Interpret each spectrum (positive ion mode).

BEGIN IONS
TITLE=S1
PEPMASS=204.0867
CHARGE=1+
81.035 4
84.045 34 C4H6NO+
85.029 6 C4H5O2+
90.019 6 C2H4NO3+
96.045 16 C5H6NO+
97.029 9 C5H5O2+
98.060 15 C5H8NO+
99.045 5 C5H7O2+
109.029 5 C6H5O2+ loss of C2H9NO3
112.112 7
114.055 5 C5H8NO2+ loss of C3H6O3
126.055 47 C6H8NO2+ loss of C2H6O3
127.040 4 C6H7O3+ loss of C2H7NO2
138.055 100 C7H8NO2+ loss of CH6O3
140.107 6
144.066 35 C6H10NO3+ loss of C2H4O2
158.081 7 C7H12NO3+ loss of CH2O2
158.118 20
162.076 10 C6H12NO4+ loss of C2H2O
168.066 12 C8H10NO3+ loss of 2 H2O
186.077 7 C8H12NO4+ loss of H2O
204.088 19 C8H14NO5+ (precursor)
END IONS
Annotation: The ion is C8H14NO5+. Confidence 1.00. RT = 6.0 min

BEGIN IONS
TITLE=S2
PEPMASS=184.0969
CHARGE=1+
70.066 16 C4H8N+
81.071 76 C6H9+
83.086 41 C6H11+
84.045 22 C4H6NO+
84.081 10 C5H10N+
85.029 38 C4H5O2+ loss of C5H9NO
85.065 14 C5H9O+ loss of C4H5NO2
96.045 18 C5H6NO+ loss of C4H8O2
97.029 9 C5H5O2+ loss of C4H9NO
98.061 20 C5H8NO+ loss of C4H6O2
109.065 36 C7H9O+ loss of C2H5NO2
112.076 12 C6H10NO+ loss of C3H4O2
114.055 53 C5H8NO2+ loss of C4H6O
126.055 50 C6H8NO2+ loss of C3H6O
126.092 100 C7H12NO+ loss of C2H2O2
127.076 42 C7H11O2+ loss of C2H3NO
138.055 82 C7H8NO2+ loss of C2H6O
140.071 32 C7H10NO2+ loss of C2H4O
140.143 20
144.066 40 C6H10NO3+ loss of C3H4
144.102 86
168.065 20 C8H10NO3+ loss of CH4
END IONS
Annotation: The ion is C9H14NO3+. Confidence 0.99. RT = 6.4 min

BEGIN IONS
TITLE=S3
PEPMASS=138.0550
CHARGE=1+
70.066 35
74.097 7
79.055 14 C6H7+ loss of CHNO2
80.050 11 C5H6N+ loss of C2H2O2
81.071 10
84.081 7
94.066 59 C6H8N+ loss of CO2
95.050 100 C6H7O+ loss of HNCO
95.086 11
96.045 12 C5H6NO+ loss of C2H2O
97.065 90
98.061 64
98.985 25
105.021 11
112.040 14 C5H6NO2+ loss of C2H2
112.076 66
116.966 10
116.973 19
122.024 36 C6H4NO2+ loss of CH4
122.060 26
123.032 44 C6H5NO2+•
123.044 90
END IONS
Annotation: The ion is C7H8NO2+. Confidence 0.97. RT = 6.0 min

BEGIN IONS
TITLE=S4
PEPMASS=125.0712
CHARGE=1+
71.061 1
79.018 16 C5H3O+ loss of CH6N2
79.055 2
80.050 1
81.071 1
83.014 1
83.050 1
83.061 1 C4H7N2+ loss of C2H2O
95.050 1
97.029 11
97.076 19 C5H9N2+ loss of CO
107.049 1
107.061 1
125.071 100 C6H9N2O+ (precursor)
END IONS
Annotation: The ion is C6H9N2O+. Confidence 0.98. RT = 6.3 min

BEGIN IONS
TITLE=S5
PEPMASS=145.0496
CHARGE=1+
71.050 26 C4H7O+ loss of C2H2O3
81.034 12 C5H5O+ loss of CH2O2 + H2O
83.013 5 C4H3O2+ loss of C2H6O2
85.029 11 C4H5O2+ loss of C2H4O2
85.048 2
87.008 2
97.029 2
99.045 100 C5H7O2+ loss of CH2O2
122.020 5
127.039 26 C6H7O3+ loss of H2O
145.050 24 C6H9O4+ (precursor)
END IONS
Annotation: The ion is C6H9O4+. Confidence 1.00. RT = 6.2 min

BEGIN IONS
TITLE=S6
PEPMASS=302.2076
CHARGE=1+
70.066 2
72.081 34 C4H10N+
81.071 11 C6H9+
84.081 19 C5H10N+
86.097 81 C5H12N+
95.086 2
102.092 100 C5H12NO+
116.071 3
123.117 25 C9H15+
128.107 11 C7H14NO+
129.102 3
130.086 6 C6H12NO2+
147.113 6 C6H15N2O2+
185.165 36 C10H21N2O+
189.123 6 C8H17N2O3+
203.139 3
213.160 17 C11H21N2O2+ loss of C3H7NO2
END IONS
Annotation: C14H28N3O4+; most likely C14H27N3O4 as [M+H]+. No structure assigned. Confidence 0.98. RT = 6.0 min

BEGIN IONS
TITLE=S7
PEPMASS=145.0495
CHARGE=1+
71.050 26 C4H7O+ loss of C2H2O3
81.034 12 C5H5O+ loss of CH2O2 + H2O
83.013 5 C4H3O2+ loss of C2H6O2
85.029 10 C4H5O2+ loss of C2H4O2
85.048 2
87.008 3
99.045 100 C5H7O2+ loss of CH2O2
101.024 2
121.966 3
122.020 7
127.039 24 C6H7O3+ loss of H2O
145.050 25 C6H9O4+ (precursor)
END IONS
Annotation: The ion is C6H9O4+. Confidence 1.00. RT = 7.0 min

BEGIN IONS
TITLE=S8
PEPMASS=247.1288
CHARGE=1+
70.029 29 C3H4NO+
70.066 3
74.024 24 C2H4NO2+
84.081 3
86.097 100 C5H12N+
88.040 4
132.102 29 C6H14NO2+
138.091 2
155.118 11 C8H15N2O+ loss of C2H4O4
183.113 11 C9H15N2O2+ loss of CH2O2 + H2O
184.097 3
201.123 61 C9H17N2O3+ loss of CH2O2
229.118 2
247.129 17 C10H19N2O5+ (precursor)
END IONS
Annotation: C10H19N2O5+; most likely C10H18N2O5 as [M+H]+. No structure assigned. Confidence 0.99. RT = 6.9 min.
Structure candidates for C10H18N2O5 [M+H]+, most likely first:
  beta-Aspartylleucine, CC(C)CC(NC(=O)CC(N)C(=O)O)C(=O)O 0.37
  Asp-Ile, CCC(C)C(NC(=O)C(N)CC(=O)O)C(=O)O 0.03
  other 0.60

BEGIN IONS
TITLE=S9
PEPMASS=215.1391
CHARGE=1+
70.066 54 C4H8N+
72.045 4 C3H6NO+
74.061 6 C3H8NO+
84.081 4
85.040 5 C3H5N2O+
86.097 34 C5H12N+
100.040 7 C4H6NO2+
113.071 6 C5H9N2O+
113.108 5 C6H13N2+
114.092 6 C6H12NO+
116.071 100 C5H10NO2+ loss of C5H9NO
126.128 4 C8H16N+ loss of C2H3NO3
127.087 4 C6H11N2O+ loss of C4H8O2
128.071 4 C6H10NO2+ loss of C4H9NO
141.102 45 C7H13N2O+ loss of C3H6O2
141.139 17 C8H17N2+ loss of C2H2O3
169.134 74 C9H17N2O+ loss of CH2O2
173.092 17 C7H13N2O3+ loss of C3H6
187.144 6 C9H19N2O2+ loss of CO
197.092 4
197.129 29 C10H17N2O2+ loss of H2O
215.139 21 C10H19N2O3+ (precursor)
END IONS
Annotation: C10H19N2O3+; most likely C10H18N2O3 as [M+H]+. No structure assigned. Class: Carboxylic acids and derivatives. Confidence 0.85. RT = 6.7 min

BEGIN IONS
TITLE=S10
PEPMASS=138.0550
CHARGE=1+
88.969 2
95.050 100 C6H7O+ loss of HNCO
96.045 7
105.045 2
110.060 4 C6H8NO+ loss of CO
111.044 3 C6H7O2+ loss of HCN
120.045 4 C7H6NO+ loss of H2O
121.029 33 C7H5O2+ loss of NH3
128.951 7
138.055 57 C7H8NO2+ (precursor)
END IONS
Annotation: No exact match. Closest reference: 3-hydroxybenzoic acid, O=C(O)c1cccc(O)c1 ([M+H]+ 139.0390), shifted by -0.9840 (+HN -O). So [M+H]+ of C7H7NO2. Treat the relationship as a lead only. RT = 7.0 min

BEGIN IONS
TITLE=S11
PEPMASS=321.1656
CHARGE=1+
84.045 4
96.045 5 C5H6NO+
98.061 5 C5H8NO+
126.055 15 C6H8NO2+
138.055 100 C7H8NO2+
144.066 19 C6H10NO3+
168.066 24 C8H10NO3+
186.076 31 C8H12NO4+
188.055 2
189.058 3
276.108 37 C11H18NO7+ loss of C2H7N
END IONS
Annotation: The ion is C13H25N2O7+. Class: Organooxygen compounds. Confidence 1.00. RT = 5.9 min

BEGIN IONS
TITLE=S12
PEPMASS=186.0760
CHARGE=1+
70.066 26 C4H8N+
82.029 11 C4H4NO+
84.045 40 C4H6NO+
84.081 13 C5H10N+
85.029 69 C4H5O2+
90.056 10 C3H8NO2+ loss of C5H4O2
96.045 12 C5H6NO+ loss of C3H6O3
97.029 14 C5H5O2+ loss of C3H7NO2
98.061 27 C5H8NO+ loss of C3H4O3
108.045 10 C6H6NO+ loss of C2H6O3
112.076 26 C6H10NO+ loss of C2H2O3
114.055 100 C5H8NO2+ loss of C3H4O2
116.071 11 C5H10NO2+ loss of C3H2O2
126.055 71 C6H8NO2+ loss of C2H4O2
128.035 13 C5H6NO3+ loss of C3H6O
138.055 57 C7H8NO2+ loss of CH4O2
140.071 71 C7H10NO2+ loss of CH2O2
140.143 36
144.066 41 C6H10NO3+ loss of C2H2O
168.065 27 C8H10NO3+ loss of H2O
168.102 13
186.076 84 C8H12NO4+ (precursor)
END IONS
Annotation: The ion is C8H12NO4+. Confidence 1.00. RT = 7.0 min

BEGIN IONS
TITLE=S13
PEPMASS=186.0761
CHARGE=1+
70.066 3
80.050 3
81.034 5 C5H5O+
84.045 9 C4H6NO+
85.029 7 C4H5O2+
96.045 20 C5H6NO+ loss of C3H6O3
97.029 6 C5H5O2+ loss of C3H7NO2
98.060 13 C5H8NO+ loss of C3H4O3
99.044 3
109.029 6 C6H5O2+ loss of C2H7NO2
112.076 2
114.055 13 C5H8NO2+ loss of C3H4O2
126.055 30 C6H8NO2+ loss of C2H4O2
127.039 4
138.055 100 C7H8NO2+ loss of CH4O2
140.071 5 C7H10NO2+ loss of CH2O2
144.066 34 C6H10NO3+ loss of C2H2O
168.065 11 C8H10NO3+ loss of H2O
186.076 17 C8H12NO4+ (precursor)
END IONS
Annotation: The ion is C8H12NO4+. Class: Organooxygen compounds. Confidence 1.00. RT = 5.9 min

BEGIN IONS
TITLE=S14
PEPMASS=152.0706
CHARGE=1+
79.055 2
81.034 2
95.050 2
107.050 100 C7H7O+ loss of CH3NO
110.035 2
110.060 5 C6H8NO+ loss of C2H2O
124.076 3
128.046 2
134.060 6 C8H8NO+ loss of H2O
152.071 22 C8H10NO2+ (precursor)
END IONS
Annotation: The ion is C8H10NO2+. Confidence 1.00. RT = 6.8 min

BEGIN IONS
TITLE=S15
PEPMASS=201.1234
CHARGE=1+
70.029 4 C3H4NO+
70.066 2
84.081 3
85.040 4 C3H5N2O+
86.097 100 C5H12N+
87.056 9 C3H7N2O+
100.113 2
105.066 3
110.097 2
114.092 10 C6H12NO+ loss of C3H5NO2
126.092 4
127.050 3
128.107 29 C7H14NO+ loss of C2H3NO2
138.091 4 C8H12NO+ loss of CH5NO2
141.102 5 C7H13N2O+ loss of C2H4O2
153.102 19 C8H13N2O+ loss of CH4O2
155.118 3
156.102 8 C8H14NO2+ loss of CH3NO
173.129 37 C8H17N2O2+ loss of CO
183.113 15 C9H15N2O2+ loss of H2O
201.123 41 C9H17N2O3+ (precursor)
END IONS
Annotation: The ion is C9H17N2O3+. Class: Carboxylic acids and derivatives. Confidence 1.00. RT = 6.3 min

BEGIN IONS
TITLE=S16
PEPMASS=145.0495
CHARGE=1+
71.050 27 C4H7O+ loss of C2H2O3
81.034 12 C5H5O+ loss of CH2O2 + H2O
83.013 5 C4H3O2+ loss of C2H6O2
85.029 11 C4H5O2+ loss of C2H4O2
85.048 2
87.008 3
97.029 2
99.045 100 C5H7O2+ loss of CH2O2
121.966 3
122.019 7
127.039 25 C6H7O3+ loss of H2O
145.050 26 C6H9O4+ (precursor)
END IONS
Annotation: The ion is C6H9O4+. Confidence 1.00. RT = 6.6 min

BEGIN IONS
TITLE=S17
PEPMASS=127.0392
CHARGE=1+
71.050 4 C4H7O+ loss of C2O2
81.034 40 C5H5O+ loss of CH2O2
81.070 2
84.045 2
85.051 4
99.045 5 C5H7O2+ loss of CO
109.029 80 C6H5O2+ loss of H2O
110.024 8
127.039 100 C6H7O3+ (precursor)
END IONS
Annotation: The ion is C6H7O3+. Confidence 1.00. RT = 6.1 min

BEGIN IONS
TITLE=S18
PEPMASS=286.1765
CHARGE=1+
70.066 100 C4H8N+
72.081 6 C4H10N+
81.071 3
84.045 7 C4H6NO+
84.081 27 C5H10N+
86.097 41 C5H12N+
88.040 3
91.055 3
99.056 5 C4H7N2O+
110.072 4 C5H8N3+
115.087 3
116.071 7 C5H10NO2+
127.050 8 C5H7N2O2+
127.087 27 C6H11N2O+
128.071 4
129.103 6 C6H13N2O+
132.102 4 C6H14NO2+
155.082 23 C7H11N2O2+
167.082 3
173.092 12 C7H13N2O3+
229.155 6 C11H21N2O3+ loss of C2H3NO
240.135 8 C11H18N3O3+ loss of C2H6O
END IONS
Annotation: C13H24N3O4+; most likely C13H23N3O4 as [M+H]+. No structure assigned. Confidence 0.96. RT = 7.0 min.
Structure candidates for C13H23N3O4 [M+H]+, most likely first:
  Gly-Pro-Ile, CCC(C)C(NC(=O)C1CCCN1C(=O)CN)C(=O)O 0.15
  Gly-Pro-Leu, CC(C)CC(NC(=O)C1CCCN1C(=O)CN)C(=O)O 0.10
  other 0.75

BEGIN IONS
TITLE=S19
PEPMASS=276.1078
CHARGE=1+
81.034 2
84.045 6 C4H6NO+
96.045 11 C5H6NO+
97.029 3
98.060 8 C5H8NO+
109.029 4
126.055 18 C6H8NO2+
138.055 100 C7H8NO2+
144.066 21 C6H10NO3+
168.066 16 C8H10NO3+
186.076 11 C8H12NO4+ loss of C3H6O3
276.108 3 C11H18NO7+ (precursor)
END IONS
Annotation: The ion is C11H18NO7+. Class: Organooxygen compounds. Confidence 1.00. RT = 5.9 min

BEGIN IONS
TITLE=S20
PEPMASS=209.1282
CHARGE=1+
70.066 98 C4H8N+
72.045 3
72.081 46 C4H10N+
84.045 30 C4H6NO+
84.081 3
86.097 100 C5H12N+
98.060 40 C5H8NO+
114.092 16 C6H12NO+ loss of C5H5NO
125.071 3
127.087 3
138.091 7 C8H12NO+ loss of C3H5NO
138.128 20 C9H16N+ loss of C2HNO2
154.074 6
155.118 5 C8H15N2O+ loss of C3H2O
155.154 9
166.123 2
183.078 3
183.113 29 C9H15N2O2+ loss of C2H2
183.149 28
193.097 8 C10H13N2O2+ loss of CH4
193.134 3
194.117 3
END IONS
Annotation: The ion is C11H17N2O2+. Class: Carboxylic acids and derivatives. Confidence 0.99. RT = 5.9 min

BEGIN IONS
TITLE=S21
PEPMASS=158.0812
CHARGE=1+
70.029 13 C3H4NO+ loss of C4H8O2
70.066 23 C4H8N+ loss of C3H4O3
84.045 21 C4H6NO+ loss of C3H6O2
84.081 59 C5H10N+ loss of C2H2O3
86.061 13 C4H8NO+ loss of C3H4O2
86.097 14 C5H12N+ loss of C2O3
90.019 100 C2H4NO3+ loss of C5H8
97.008 26
98.061 41 C5H8NO+ loss of C2H4O2
99.044 11 C5H7O2+ loss of C2H5NO
102.019 33 C3H4NO3+ loss of C4H8
102.103 12
106.992 11
112.076 84 C6H10NO+ loss of CH2O2
112.112 27
116.071 24 C5H10NO2+ loss of C2H2O
125.003 39
130.033 11
140.034 14
140.071 73 C7H10NO2+ loss of H2O
140.107 16
158.081 83 C7H12NO3+ (precursor)
END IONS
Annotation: C7H12NO3+; most likely C7H11NO3 as [M+H]+. No structure assigned. Class: Carboxylic acids and derivatives. Confidence 0.74. RT = 6.5 min

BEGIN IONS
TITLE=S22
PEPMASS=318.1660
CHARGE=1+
70.066 24 C4H8N+
72.081 14 C4H10N+
84.045 15 C4H6NO+
84.081 79 C5H10N+
86.097 100 C5H12N+
88.040 14 C3H6NO2+
94.066 11 C6H8N+
99.056 15 C4H7N2O+
110.072 11 C5H8N3+
114.055 10 C5H8NO2+
120.081 12 C8H10N+
126.055 12 C6H8NO2+
126.092 67 C7H12NO+
132.102 36 C6H14NO2+
138.055 11 C7H8NO2+
141.066 19 C6H9N2O2+
159.077 64 C6H11N2O3+
187.072 38 C7H11N2O4+
189.124 29 C8H17N2O3+
201.123 21 C9H17N2O3+
247.129 29 C10H19N2O5+ loss of C3H5NO
259.144 22
END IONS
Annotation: The ion is C13H24N3O6+. Confidence 0.91. RT = 6.7 min.
Structure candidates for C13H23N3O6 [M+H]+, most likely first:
  Asp-Ala-Leu, CC(C)CC(NC(=O)C(C)NC(=O)C(N)CC(=O)O)C(=O)O 0.14
  Gly-Glu-Leu, CC(C)CC(NC(=O)C(CCC(=O)O)NC(=O)CN)C(=O)O 0.12
  Asp-Ala-Ile, CCC(C)C(NC(=O)C(C)NC(=O)C(N)CC(=O)O)C(=O)O 0.09
  Ala-Asp-Leu, CC(C)CC(NC(=O)C(CC(=O)O)NC(=O)C(C)N)C(=O)O 0.07
  Ala-Asp-Ile, CCC(C)C(NC(=O)C(CC(=O)O)NC(=O)C(C)N)C(=O)O 0.05
  other 0.53

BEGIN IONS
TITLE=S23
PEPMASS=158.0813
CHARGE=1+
70.066 10 C4H8N+ loss of C3H4O3
84.045 3
84.081 10 C5H10N+ loss of C2H2O3
86.060 2
86.097 2
90.019 18 C2H4NO3+ loss of C5H8
95.050 5 C6H7O+ loss of CH5NO2
97.065 4
98.061 8 C5H8NO+ loss of C2H4O2
102.019 6 C3H4NO3+ loss of C4H8
111.056 3
112.059 13
112.076 29 C6H10NO+ loss of CH2O2
112.112 4
113.060 2
116.071 4 C5H10NO2+ loss of C2H2O
123.044 4 C7H7O2+ loss of H2O + NH3
125.003 4
140.035 3
140.071 100 C7H10NO2+ loss of H2O
141.000 2
158.081 18 C7H12NO3+ (precursor)
END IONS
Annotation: C7H12NO3+; most likely C7H11NO3 as [M+H]+. No structure assigned. Confidence 0.83. RT = 6.1 min

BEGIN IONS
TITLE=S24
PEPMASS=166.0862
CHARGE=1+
93.070 2
96.045 4
103.055 7 C8H7+ loss of CH5NO2
107.050 2
108.045 6 C6H6NO+ loss of C3H6O
110.060 2
120.081 100 C8H10N+ loss of CH2O2
121.065 3
131.049 3
138.055 5 C7H8NO2+ loss of C2H4
138.091 2
142.967 2
153.041 3
166.086 15 C9H12NO2+ (precursor)
END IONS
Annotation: The ion is C9H12NO2+. Confidence 1.00. RT = 6.3 min

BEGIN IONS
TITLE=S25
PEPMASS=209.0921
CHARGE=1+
70.066 100 C4H8N+
84.045 34 C4H6NO+
121.065 3
125.071 7 C6H9N2O+ loss of C4H4O2
153.103 2
181.097 56 C9H13N2O2+ loss of CO
203.938 3
209.092 30 C10H13N2O3+ (precursor)
END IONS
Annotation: The ion is C10H13N2O3+. Class: Carboxylic acids and derivatives. Confidence 1.00. RT = 6.9 min.
Structure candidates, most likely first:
  1,7-diazatricyclo[7.3.0.03,7]dodecane-2,6,8-trione, O=C1C2CCC(=O)N2C(=O)C2CCCN12 as [M+H]+ 0.21
  Cyclo(Pro-Glu), O=C(O)CCC1NC(=O)C2CCCN2C1=O as [M+H-H2O]+ 0.10
  PyroGlu-Pro, O=C1CCC(C(=O)N2CCCC2C(=O)O)N1 as [M+H-H2O]+ 0.06
  other 0.63

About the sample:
Sample origin: Streptomyces cattleya
Acquired on: Q Exactive
Run details: extract: PBS; genotype: wild type; medium: R5A
Study: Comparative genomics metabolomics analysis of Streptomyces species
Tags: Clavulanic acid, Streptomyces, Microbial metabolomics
